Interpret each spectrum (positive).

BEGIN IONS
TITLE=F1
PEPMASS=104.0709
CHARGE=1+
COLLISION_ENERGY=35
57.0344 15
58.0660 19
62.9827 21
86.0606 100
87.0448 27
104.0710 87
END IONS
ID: Ion formula C4H10NO2+; adduct and structure open. Retention time: 16.6 min.
Peaks:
57.0344: C3H5O+ loss of CH5NO
58.0660: C3H8N+ loss of CH2O2
86.0606: C4H8NO+ loss of H2O
87.0448: C4H7O2+ loss of NH3
104.0710: precursor

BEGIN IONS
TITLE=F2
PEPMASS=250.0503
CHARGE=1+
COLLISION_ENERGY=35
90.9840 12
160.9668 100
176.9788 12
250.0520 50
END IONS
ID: Ion formula C7H17KNO4S+; adduct and structure open. This ion alone may not settle the call. Retention time: 16.7 min.
Peaks:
90.9840: C2H3O2S+
160.9668: C3H6KO3S+ loss of C4H11NO
250.0520: precursor

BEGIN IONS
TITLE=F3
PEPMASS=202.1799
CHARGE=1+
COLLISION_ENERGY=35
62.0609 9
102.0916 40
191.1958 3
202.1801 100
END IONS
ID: Ion formula C11H24NO2+; adduct and structure open. Retention time: 16.5 min.
Structure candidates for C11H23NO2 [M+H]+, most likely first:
0.34 4-Hydroxy-1-(2-hydroxyethyl)-2,2,6,6-tetramethylpiperidine, CC1(C)CC(O)CC(C)(C)N1CCO
0.66 other
Peaks:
62.0609: C2H8NO+
102.0916: C5H12NO+
202.1801: precursor

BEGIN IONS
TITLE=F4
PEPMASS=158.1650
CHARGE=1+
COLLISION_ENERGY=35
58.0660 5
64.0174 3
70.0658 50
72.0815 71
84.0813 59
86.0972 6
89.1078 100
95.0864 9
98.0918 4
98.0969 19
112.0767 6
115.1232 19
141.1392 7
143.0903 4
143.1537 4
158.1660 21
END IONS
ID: C8H20N3+; most likely C8H19N3 as [M+H]+. No structure assigned. Likely class: Organonitrogen compounds. Retention time: 15.7 min.
Structure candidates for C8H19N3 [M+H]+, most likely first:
0.15 NCC=CCNCCCCN (in silico)
0.03 CNCCCNCC=CCN (in silico)
0.82 other
Peaks:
58.0660: C3H8N+
70.0658: C4H8N+ loss of C4H12N2
72.0815: C4H10N+ loss of C4H10N2
84.0813: C5H10N+ loss of C3H10N2
86.0972: C5H12N+ loss of C3H8N2
89.1078: C4H13N2+ loss of C4H7N
98.0969: C6H12N+ loss of C2H8N2
115.1232: C6H15N2+ loss of C2H5N
141.1392: C8H17N2+ loss of NH3
158.1660: precursor

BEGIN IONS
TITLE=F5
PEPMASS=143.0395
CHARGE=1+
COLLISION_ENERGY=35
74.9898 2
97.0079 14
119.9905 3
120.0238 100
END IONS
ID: Unknown. Retention time: 15.8 min.

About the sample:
Sample origin: Mus musculus
Acquired on: Thermo Q Exactive Orbitrap
Study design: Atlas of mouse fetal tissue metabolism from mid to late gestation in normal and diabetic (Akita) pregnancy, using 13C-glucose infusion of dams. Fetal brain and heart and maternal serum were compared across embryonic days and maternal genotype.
This injection: time: embryonic day 18; treatment: 13C-glucose infusion of dam for 3 hours; genotype: wild type dam; health: normal pregnancy (euglycemic); material: fetal brain
Data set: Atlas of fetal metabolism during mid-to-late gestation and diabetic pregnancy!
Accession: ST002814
